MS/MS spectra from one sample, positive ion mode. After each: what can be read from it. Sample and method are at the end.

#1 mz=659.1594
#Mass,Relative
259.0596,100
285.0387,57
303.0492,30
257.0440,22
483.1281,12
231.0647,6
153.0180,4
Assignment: Level 4: C31H30O16 | [M+H]+. Retention 3.4 min.
Peaks: 153.0180 C7H5O4+ | 231.0647 C13H11O4+ | 257.0440 C14H9O5+ | 259.0596 C14H11O5+ | 285.0387 C15H9O6+ | 303.0492 C15H11O7+ | 483.1281 C25H23O10+

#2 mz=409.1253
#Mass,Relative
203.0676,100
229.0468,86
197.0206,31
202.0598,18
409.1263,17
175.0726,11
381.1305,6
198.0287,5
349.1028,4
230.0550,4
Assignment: C21H22NaO7+; most likely C21H22O7 as [M+Na]+. No structure assigned. Retention 5.3 min.
Peaks: 175.0726 C9H12NaO2+ | 197.0206 C10H6NaO3+ | 202.0598 C10H11NaO3+• | 203.0676 C10H12NaO3+ | 229.0468 C11H10NaO4+ | 381.1305 C20H22NaO6+ | 409.1263 C21H22NaO7+ (precursor)

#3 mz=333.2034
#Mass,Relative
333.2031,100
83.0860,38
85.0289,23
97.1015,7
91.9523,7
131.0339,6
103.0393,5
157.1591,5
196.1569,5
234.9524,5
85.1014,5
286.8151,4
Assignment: Composition C18H30NaO4+; not identified further. Another ion of the same compound would help confirm this. Retention 6.0 min.
Peaks: 83.0860 C6H11+ | 85.0289 C4H5O2+ | 85.1014 C6H13+ | 97.1015 C7H13+ | 103.0393 C4H7O3+ | 131.0339 C5H7O4+ | 157.1591 C10H21O+ | 333.2031 C18H30NaO4+ (precursor)

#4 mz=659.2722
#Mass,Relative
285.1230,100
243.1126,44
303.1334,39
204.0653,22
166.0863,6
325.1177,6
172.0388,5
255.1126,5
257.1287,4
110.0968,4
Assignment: Composition C35H39N4O9+; not identified further. Likely class: Tetrapyrroles and derivatives. Retention 4.2 min.
Peaks: 110.0968 C7H12N+ | 166.0863 C9H12NO2+ | 172.0388 C10H6NO2+ | 204.0653 C11H10NO3+ | 243.1126 C14H15N2O2+ | 255.1126 C15H15N2O2+ | 257.1287 C15H17N2O2+ | 285.1230 C16H17N2O3+ | 303.1334 C16H19N2O4+ | 325.1177 C18H17N2O4+

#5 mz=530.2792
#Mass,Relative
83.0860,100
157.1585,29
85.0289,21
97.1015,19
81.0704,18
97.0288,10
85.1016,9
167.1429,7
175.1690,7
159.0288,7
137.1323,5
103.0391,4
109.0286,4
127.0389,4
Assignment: C22H44NO13+; most likely C22H40O13 as [M+NH4]+. No structure assigned. Retention 3.3 min.
Peaks: 81.0704 C6H9+ | 83.0860 C6H11+ | 85.0289 C4H5O2+ | 85.1016 C6H13+ | 97.0288 C5H5O2+ | 97.1015 C7H13+ | 103.0391 C4H7O3+ | 109.0286 C6H5O2+ | 127.0389 C6H7O3+ | 137.1323 C10H17+ | 157.1585 C10H21O+ | 159.0288 C6H7O5+ | 167.1429 C11H19O+ | 175.1690 C10H23O2+

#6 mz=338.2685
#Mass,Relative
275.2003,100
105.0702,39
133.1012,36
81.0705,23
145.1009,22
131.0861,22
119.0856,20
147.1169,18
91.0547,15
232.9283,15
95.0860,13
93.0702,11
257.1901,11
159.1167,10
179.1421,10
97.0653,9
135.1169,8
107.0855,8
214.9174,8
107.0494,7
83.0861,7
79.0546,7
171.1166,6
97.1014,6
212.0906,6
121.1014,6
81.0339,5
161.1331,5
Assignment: Composition C20H36NO3+; not identified further. Retention 6.0 min.
Peaks: 79.0546 C6H7+ | 81.0339 C5H5O+ | 81.0705 C6H9+ | 83.0861 C6H11+ | 91.0547 C7H7+ | 93.0702 C7H9+ | 95.0860 C7H11+ | 97.0653 C6H9O+ | 97.1014 C7H13+ | 105.0702 C8H9+ | 107.0494 C7H7O+ | 107.0855 C8H11+ | 119.0856 C9H11+ | 121.1014 C9H13+ | 131.0861 C10H11+ | 133.1012 C10H13+ | 135.1169 C10H15+ | 145.1009 C11H13+ | 147.1169 C11H15+ | 159.1167 C12H15+ | 161.1331 C12H17+ | 171.1166 C13H15+ | 257.1901 C18H25O+ | 275.2003 C18H27O2+

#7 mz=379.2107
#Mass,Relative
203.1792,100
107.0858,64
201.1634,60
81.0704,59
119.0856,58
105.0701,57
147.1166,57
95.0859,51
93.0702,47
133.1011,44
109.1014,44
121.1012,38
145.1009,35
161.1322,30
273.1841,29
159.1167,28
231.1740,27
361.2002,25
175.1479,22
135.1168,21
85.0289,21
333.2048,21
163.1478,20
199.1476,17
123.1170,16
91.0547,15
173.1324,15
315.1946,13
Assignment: Level 3: related to the [M+H]+ ion of 3-HYDROXY-4-(SUCCIN-2-YL)-CARYOLANE delta-LACTONE, CC12CCC3C(CC3(C)C)C3(C1)OC(=O)CC(C(=O)O)C3CC2, with +C2H2O2 (+58.0055 Da). 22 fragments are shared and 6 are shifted. That gives C21H30O6 ([M+H]+). The scaffold is a hypothesis. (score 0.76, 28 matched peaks). Retention 3.6 min.
Peaks: 81.0704 C6H9+ | 93.0702 C7H9+ | 95.0859 C7H11+ | 105.0701 C8H9+ | 107.0858 C8H11+ | 109.1014 C8H13+ | 119.0856 C9H11+ | 121.1012 C9H13+ | 123.1170 C9H15+ | 133.1011 C10H13+ | 135.1168 C10H15+ | 145.1009 C11H13+ | 147.1166 C11H15+ | 159.1167 C12H15+ | 161.1322 C12H17+ | 173.1324 C13H17+ | 175.1479 C13H19+ | 201.1634 C15H21+ | 203.1792 C15H23+ | 361.2002 C21H29O5+

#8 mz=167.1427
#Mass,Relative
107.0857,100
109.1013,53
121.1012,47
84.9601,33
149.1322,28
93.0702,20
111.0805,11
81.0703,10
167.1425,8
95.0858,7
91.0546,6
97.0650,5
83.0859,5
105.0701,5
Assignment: Composition C11H19O+; not identified further. Retention 3.5 min.
Peaks: 81.0703 C6H9+ | 83.0859 C6H11+ | 91.0546 C7H7+ | 93.0702 C7H9+ | 95.0858 C7H11+ | 97.0650 C6H9O+ | 105.0701 C8H9+ | 107.0857 C8H11+ | 109.1013 C8H13+ | 111.0805 C7H11O+ | 121.1012 C9H13+ | 149.1322 C11H17+ | 167.1425 C11H19O+ (precursor)

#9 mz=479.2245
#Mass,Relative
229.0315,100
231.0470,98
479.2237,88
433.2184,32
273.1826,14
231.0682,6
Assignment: C23H36NaO9+; most likely C23H36O9 as [M+Na]+. No structure assigned. Retention 5.0 min.
Peaks: 229.0315 C7H10NaO7+ | 231.0470 C7H12NaO7+ | 273.1826 C16H26NaO2+ | 479.2237 C23H36NaO9+ (precursor)

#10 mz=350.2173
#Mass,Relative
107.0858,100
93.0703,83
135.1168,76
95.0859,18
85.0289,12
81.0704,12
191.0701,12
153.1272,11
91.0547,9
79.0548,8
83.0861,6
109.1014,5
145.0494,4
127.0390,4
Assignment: C16H32NO7+; most likely C16H28O7 as [M+NH4]+. No structure assigned. Retention 3.3 min.
Peaks: 79.0548 C6H7+ | 81.0704 C6H9+ | 83.0861 C6H11+ | 85.0289 C4H5O2+ | 91.0547 C7H7+ | 93.0703 C7H9+ | 95.0859 C7H11+ | 107.0858 C8H11+ | 109.1014 C8H13+ | 127.0390 C6H7O3+ | 135.1168 C10H15+ | 145.0494 C6H9O4+ | 153.1272 C10H17O+ | 191.0701 C11H11O3+
Possible structures for C16H28O7 [M+NH4]+ (probability): CC(C)C1(OC2OC(CO)C(O)C(O)C2O)CC=C(CO)CC1 (0.05) | CC(C)=CCC(O)C(C)=CCOC1OC(CO)C(O)C(O)C1O (0.05) | other (0.90)

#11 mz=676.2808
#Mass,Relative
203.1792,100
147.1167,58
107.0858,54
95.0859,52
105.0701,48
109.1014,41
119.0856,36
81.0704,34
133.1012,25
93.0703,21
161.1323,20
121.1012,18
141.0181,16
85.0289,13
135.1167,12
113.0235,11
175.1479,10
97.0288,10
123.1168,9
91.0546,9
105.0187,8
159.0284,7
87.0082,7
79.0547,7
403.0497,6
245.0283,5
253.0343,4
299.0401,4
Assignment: C30H46NO16+; most likely C30H42O16 as [M+NH4]+. No structure assigned. Retention 4.9 min.
Peaks: 79.0547 C6H7+ | 81.0704 C6H9+ | 85.0289 C4H5O2+ | 87.0082 C3H3O3+ | 91.0546 C7H7+ | 93.0703 C7H9+ | 95.0859 C7H11+ | 97.0288 C5H5O2+ | 105.0187 C3H5O4+ | 105.0701 C8H9+ | 107.0858 C8H11+ | 109.1014 C8H13+ | 113.0235 C5H5O3+ | 119.0856 C9H11+ | 121.1012 C9H13+ | 123.1168 C9H15+ | 133.1012 C10H13+ | 135.1167 C10H15+ | 141.0181 C6H5O4+ | 147.1167 C11H15+ | 159.0284 C6H7O5+ | 161.1323 C12H17+ | 175.1479 C13H19+ | 203.1792 C15H23+ | 253.0343 C11H9O7+ | 299.0401 C12H11O9+ | 403.0497 C15H15O13+

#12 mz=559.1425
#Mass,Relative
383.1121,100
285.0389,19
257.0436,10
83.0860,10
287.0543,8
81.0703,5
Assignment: Composition C27H27O13+; not identified further. Retention 3.3 min.
Peaks: 81.0703 C6H9+ | 83.0860 C6H11+ | 285.0389 C15H9O6+ | 287.0543 C15H11O6+ | 383.1121 C21H19O7+

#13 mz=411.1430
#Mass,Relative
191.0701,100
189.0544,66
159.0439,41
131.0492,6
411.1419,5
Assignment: Composition C23H23O7+; not identified further. Another ion of the same compound would help confirm this. Retention 5.4 min.
Peaks: 131.0492 C9H7O+ | 159.0439 C10H7O2+ | 189.0544 C11H9O3+ | 191.0701 C11H11O3+ | 411.1419 C23H23O7+ (precursor)

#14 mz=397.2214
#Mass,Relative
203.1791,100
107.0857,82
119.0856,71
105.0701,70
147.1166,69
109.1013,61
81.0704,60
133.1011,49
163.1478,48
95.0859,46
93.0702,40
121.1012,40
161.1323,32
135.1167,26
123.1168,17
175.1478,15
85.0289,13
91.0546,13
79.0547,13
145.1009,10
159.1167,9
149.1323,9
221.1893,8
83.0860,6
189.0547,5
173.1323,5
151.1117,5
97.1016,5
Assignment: Composition C21H33O7+; not identified further. Retention 3.6 min.
Peaks: 79.0547 C6H7+ | 81.0704 C6H9+ | 83.0860 C6H11+ | 85.0289 C4H5O2+ | 91.0546 C7H7+ | 93.0702 C7H9+ | 95.0859 C7H11+ | 97.1016 C7H13+ | 105.0701 C8H9+ | 107.0857 C8H11+ | 109.1013 C8H13+ | 119.0856 C9H11+ | 121.1012 C9H13+ | 123.1168 C9H15+ | 133.1011 C10H13+ | 135.1167 C10H15+ | 145.1009 C11H13+ | 147.1166 C11H15+ | 149.1323 C11H17+ | 151.1117 C10H15O+ | 159.1167 C12H15+ | 161.1323 C12H17+ | 163.1478 C12H19+ | 173.1323 C13H17+ | 175.1478 C13H19+ | 189.0547 C11H9O3+ | 203.1791 C15H23+ | 221.1893 C15H25O+

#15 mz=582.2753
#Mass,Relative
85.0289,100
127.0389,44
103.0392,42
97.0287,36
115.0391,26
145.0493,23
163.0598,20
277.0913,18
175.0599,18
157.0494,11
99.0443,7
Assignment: C25H44NO14+; most likely C25H40O14 as [M+NH4]+. No structure assigned. Retention 4.1 min.
Peaks: 85.0289 C4H5O2+ | 97.0287 C5H5O2+ | 99.0443 C5H7O2+ | 103.0392 C4H7O3+ | 115.0391 C5H7O3+ | 127.0389 C6H7O3+ | 145.0493 C6H9O4+ | 157.0494 C7H9O4+ | 163.0598 C6H11O5+ | 175.0599 C7H11O5+ | 277.0913 C11H17O8+

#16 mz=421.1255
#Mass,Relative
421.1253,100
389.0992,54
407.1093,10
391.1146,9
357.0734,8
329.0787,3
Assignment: C22H22NaO7+; most likely C22H22O7 as [M+Na]+. No structure assigned. Retention 5.5 min.
Peaks: 329.0787 C19H14NaO4+ | 389.0992 C21H18NaO6+ | 391.1146 C21H20NaO6+ | 407.1093 C21H20NaO7+ | 421.1253 C22H22NaO7+ (precursor)

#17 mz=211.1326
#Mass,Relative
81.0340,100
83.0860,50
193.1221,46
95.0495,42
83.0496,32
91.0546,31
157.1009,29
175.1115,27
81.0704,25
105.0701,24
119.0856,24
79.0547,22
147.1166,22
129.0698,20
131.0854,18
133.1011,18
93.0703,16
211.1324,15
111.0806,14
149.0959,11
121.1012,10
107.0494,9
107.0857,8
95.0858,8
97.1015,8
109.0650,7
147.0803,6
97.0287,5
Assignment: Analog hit: Brassylic acid | O=C(O)CCCCCCCCCCCC(=O)O | [M+H-H2O]+ | delta -16.0313 | -CH4. 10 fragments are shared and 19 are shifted. That gives C12H19O3+. The scaffold is a hypothesis. Retention 3.9 min.
Peaks: 79.0547 C6H7+ | 81.0340 C5H5O+ | 81.0704 C6H9+ | 83.0496 C5H7O+ | 83.0860 C6H11+ | 91.0546 C7H7+ | 93.0703 C7H9+ | 95.0495 C6H7O+ | 95.0858 C7H11+ | 97.1015 C7H13+ | 105.0701 C8H9+ | 107.0857 C8H11+ | 109.0650 C7H9O+ | 111.0806 C7H11O+ | 119.0856 C9H11+ | 121.1012 C9H13+ | 129.0698 C10H9+ | 131.0854 C10H11+ | 133.1011 C10H13+ | 147.1166 C11H15+ | 157.1009 C12H13+ | 175.1115 C12H15O+ | 193.1221 C12H17O2+ | 211.1324 C12H19O3+ (precursor)

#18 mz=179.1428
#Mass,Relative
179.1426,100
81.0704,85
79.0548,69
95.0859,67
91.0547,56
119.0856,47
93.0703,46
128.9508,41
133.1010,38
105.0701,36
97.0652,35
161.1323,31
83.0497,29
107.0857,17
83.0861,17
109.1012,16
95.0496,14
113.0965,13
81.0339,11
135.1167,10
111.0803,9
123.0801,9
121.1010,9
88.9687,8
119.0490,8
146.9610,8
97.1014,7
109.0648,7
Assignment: Composition C12H19O+; not identified further. Retention 6.4 min.
Peaks: 79.0548 C6H7+ | 81.0339 C5H5O+ | 81.0704 C6H9+ | 83.0497 C5H7O+ | 83.0861 C6H11+ | 91.0547 C7H7+ | 93.0703 C7H9+ | 95.0496 C6H7O+ | 95.0859 C7H11+ | 97.0652 C6H9O+ | 97.1014 C7H13+ | 105.0701 C8H9+ | 107.0857 C8H11+ | 109.0648 C7H9O+ | 109.1012 C8H13+ | 111.0803 C7H11O+ | 113.0965 C7H13O+ | 119.0856 C9H11+ | 121.1010 C9H13+ | 123.0801 C8H11O+ | 133.1010 C10H13+ | 135.1167 C10H15+ | 161.1323 C12H17+ | 179.1426 C12H19O+ (precursor)

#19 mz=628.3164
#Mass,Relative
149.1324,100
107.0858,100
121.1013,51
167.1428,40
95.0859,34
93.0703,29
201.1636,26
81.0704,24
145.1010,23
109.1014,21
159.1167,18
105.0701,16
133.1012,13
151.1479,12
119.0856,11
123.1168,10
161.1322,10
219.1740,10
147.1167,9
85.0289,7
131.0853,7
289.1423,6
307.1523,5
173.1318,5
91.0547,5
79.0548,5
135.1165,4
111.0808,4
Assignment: C27H50NO15+; most likely C27H46O15 as [M+NH4]+. No structure assigned. Retention 3.3 min.
Peaks: 79.0548 C6H7+ | 81.0704 C6H9+ | 85.0289 C4H5O2+ | 91.0547 C7H7+ | 93.0703 C7H9+ | 95.0859 C7H11+ | 105.0701 C8H9+ | 107.0858 C8H11+ | 109.1014 C8H13+ | 111.0808 C7H11O+ | 119.0856 C9H11+ | 121.1013 C9H13+ | 123.1168 C9H15+ | 131.0853 C10H11+ | 133.1012 C10H13+ | 135.1165 C10H15+ | 145.1010 C11H13+ | 147.1167 C11H15+ | 149.1324 C11H17+ | 151.1479 C11H19+ | 159.1167 C12H15+ | 161.1322 C12H17+ | 167.1428 C11H19O+ | 173.1318 C13H17+ | 201.1636 C15H21+ | 219.1740 C15H23O+

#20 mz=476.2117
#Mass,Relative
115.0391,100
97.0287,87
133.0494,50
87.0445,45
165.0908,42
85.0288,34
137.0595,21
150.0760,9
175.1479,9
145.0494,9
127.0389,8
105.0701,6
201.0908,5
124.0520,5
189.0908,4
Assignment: Level 3: related to the [M+NH4]+ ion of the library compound, CC(C)=CCc1cc(OC2OC(COC3OCC(O)(CO)C3O)C(O)C(O)C2O)ccc1O, with -CH2 (-14.0157 Da). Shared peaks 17, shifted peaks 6. Ion C21H34NO11+, neutral C21H30O11. The formula is firmer than the structure. Retention 3.5 min.
Peaks: 85.0288 C4H5O2+ | 87.0445 C4H7O2+ | 97.0287 C5H5O2+ | 115.0391 C5H7O3+ | 127.0389 C6H7O3+ | 133.0494 C5H9O4+ | 137.0595 C8H9O2+ | 145.0494 C6H9O4+ | 150.0760 C5H12NO4+ | 165.0908 C10H13O2+ | 189.0908 C12H13O2+

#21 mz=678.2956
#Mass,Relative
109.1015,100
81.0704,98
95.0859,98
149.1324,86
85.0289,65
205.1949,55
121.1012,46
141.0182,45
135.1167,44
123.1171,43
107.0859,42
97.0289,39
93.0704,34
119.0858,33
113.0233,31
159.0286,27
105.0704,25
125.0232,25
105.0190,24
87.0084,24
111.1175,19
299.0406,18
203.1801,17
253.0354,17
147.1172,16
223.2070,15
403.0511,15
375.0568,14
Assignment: C30H48NO16+; most likely C30H44O16 as [M+NH4]+. No structure assigned. Retention 5.0 min.
Peaks: 81.0704 C6H9+ | 85.0289 C4H5O2+ | 87.0084 C3H3O3+ | 93.0704 C7H9+ | 95.0859 C7H11+ | 97.0289 C5H5O2+ | 105.0190 C3H5O4+ | 105.0704 C8H9+ | 107.0859 C8H11+ | 109.1015 C8H13+ | 111.1175 C8H15+ | 113.0233 C5H5O3+ | 119.0858 C9H11+ | 121.1012 C9H13+ | 123.1171 C9H15+ | 125.0232 C6H5O3+ | 135.1167 C10H15+ | 141.0182 C6H5O4+ | 147.1172 C11H15+ | 149.1324 C11H17+ | 159.0286 C6H7O5+ | 203.1801 C15H23+ | 205.1949 C15H25+ | 253.0354 C11H9O7+ | 299.0406 C12H11O9+ | 375.0568 C14H15O12+ | 403.0511 C15H15O13+

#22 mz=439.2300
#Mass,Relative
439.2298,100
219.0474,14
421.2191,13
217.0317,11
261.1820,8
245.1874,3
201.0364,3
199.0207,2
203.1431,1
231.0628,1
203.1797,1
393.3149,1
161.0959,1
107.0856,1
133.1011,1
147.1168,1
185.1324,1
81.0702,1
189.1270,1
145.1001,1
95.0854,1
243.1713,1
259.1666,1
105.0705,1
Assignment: C21H36NaO8+; most likely C21H36O8 as [M+Na]+. No structure assigned. Retention 4.0 min.
Peaks: 81.0702 C6H9+ | 95.0854 C7H11+ | 105.0705 C8H9+ | 107.0856 C8H11+ | 133.1011 C10H13+ | 147.1168 C11H15+ | 161.0959 C11H13O+ | 185.1324 C14H17+ | 189.1270 C13H17O+ | 199.0207 C6H8NaO6+ | 201.0364 C6H10NaO6+ | 203.1431 C14H19O+ | 203.1797 C15H23+ | 217.0317 C6H10NaO7+ | 219.0474 C6H12NaO7+ | 243.1713 C15H24NaO+ | 245.1874 C15H26NaO+ | 259.1666 C15H24NaO2+ | 261.1820 C15H26NaO2+ | 421.2191 C21H34NaO7+ | 439.2298 C21H36NaO8+ (precursor)

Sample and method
Organism: Stachytarpheta cayennensis
Acquired on: Q Exactive
Extract: methanol-water (4:1)
Latitude and longitude as deposited: 21.59 N, 157.96 W
Material: plant
Method: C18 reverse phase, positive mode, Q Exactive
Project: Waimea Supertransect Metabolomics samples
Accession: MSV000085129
